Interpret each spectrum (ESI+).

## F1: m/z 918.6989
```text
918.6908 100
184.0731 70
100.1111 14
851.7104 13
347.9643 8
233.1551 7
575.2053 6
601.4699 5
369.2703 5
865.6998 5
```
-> Lipid: PC 46:6 (C54H96NO8P, [M+H]+).

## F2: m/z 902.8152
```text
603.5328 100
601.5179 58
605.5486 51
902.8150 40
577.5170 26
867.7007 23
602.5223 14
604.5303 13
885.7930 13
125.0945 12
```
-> Lipid: TG 54:3 (C57H104O6, [M+NH4]+). Sum composition; the individual chains are not resolved.

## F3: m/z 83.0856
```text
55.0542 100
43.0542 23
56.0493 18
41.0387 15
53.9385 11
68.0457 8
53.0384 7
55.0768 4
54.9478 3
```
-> Fragments: 55.0542 C4H7+, 43.0542 C3H7+, 41.0387 C3H5+. Ion formula C6H11+; adduct and structure open.
Possible structures for C6H12O [M+H-H2O]+ (probability): 3-Hexen-1-ol, CCC=CCCO: 0.08; 1-hexen-3-ol, C=CC(O)CCC: 0.06; 1-Methylcyclopentanol, CC1(O)CCCC1: 0.04; Cyclohexanol, OC1CCCCC1: 0.04; 3-Methyl-1-penten-3-ol, C=CC(C)(O)CC: 0.03; something else: 0.75

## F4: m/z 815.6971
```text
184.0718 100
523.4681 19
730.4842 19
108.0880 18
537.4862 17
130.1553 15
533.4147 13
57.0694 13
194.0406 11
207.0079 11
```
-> Fragment formulas: 184.0718 C5H15NO4P+, 57.0694 C4H9+. SM 42:1;O2, C47H95N2O6P, [M+H]+; sphingomyelin by its class-specific fragments.

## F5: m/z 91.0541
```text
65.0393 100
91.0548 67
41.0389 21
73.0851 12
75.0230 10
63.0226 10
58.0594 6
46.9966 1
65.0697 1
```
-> Ion formula C7H7+; adduct and structure open.

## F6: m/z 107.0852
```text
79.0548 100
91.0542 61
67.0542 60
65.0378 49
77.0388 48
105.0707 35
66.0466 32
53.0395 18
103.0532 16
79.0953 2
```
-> Ion formula C8H11+; adduct and structure open.

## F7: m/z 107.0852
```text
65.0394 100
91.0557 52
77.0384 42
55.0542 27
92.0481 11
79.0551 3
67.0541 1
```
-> Ion formula C8H11+; adduct and structure open.

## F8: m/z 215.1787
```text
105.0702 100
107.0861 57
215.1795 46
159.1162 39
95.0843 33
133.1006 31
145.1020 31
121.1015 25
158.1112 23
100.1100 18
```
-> Main product ions: 159.1162 C12H15+, 107.0861 C8H11+, 105.0702 C8H9+, 95.0843 C7H11+. Ion formula C16H23+; adduct and structure open.

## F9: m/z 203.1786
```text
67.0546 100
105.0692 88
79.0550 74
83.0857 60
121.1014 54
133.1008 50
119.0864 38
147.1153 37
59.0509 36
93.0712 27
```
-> Ion formula C15H23+; adduct and structure open.

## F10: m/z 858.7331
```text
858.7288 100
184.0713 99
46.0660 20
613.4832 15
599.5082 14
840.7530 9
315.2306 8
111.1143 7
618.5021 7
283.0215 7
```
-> [M+H]+ of PC O-42:1, C50H100NO7P (rule-based lipid annotation). Sum composition; the individual chains are not resolved.

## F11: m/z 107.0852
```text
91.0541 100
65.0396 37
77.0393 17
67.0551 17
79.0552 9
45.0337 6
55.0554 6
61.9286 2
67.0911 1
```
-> Assigned ions: 91.0541 C7H7+, 65.0396 C5H5+. Ion formula C8H11+; adduct and structure open.

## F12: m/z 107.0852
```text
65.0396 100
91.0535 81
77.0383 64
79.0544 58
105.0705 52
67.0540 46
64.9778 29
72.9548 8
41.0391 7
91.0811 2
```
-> Ion formula C8H11+; adduct and structure open.

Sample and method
Source: Homo sapiens
Mass spectrometer: 6545 Q-TOF LC/MS
Study: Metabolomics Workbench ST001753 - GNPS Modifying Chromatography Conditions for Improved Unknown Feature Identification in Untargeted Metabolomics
Tags: GNPS
Accession: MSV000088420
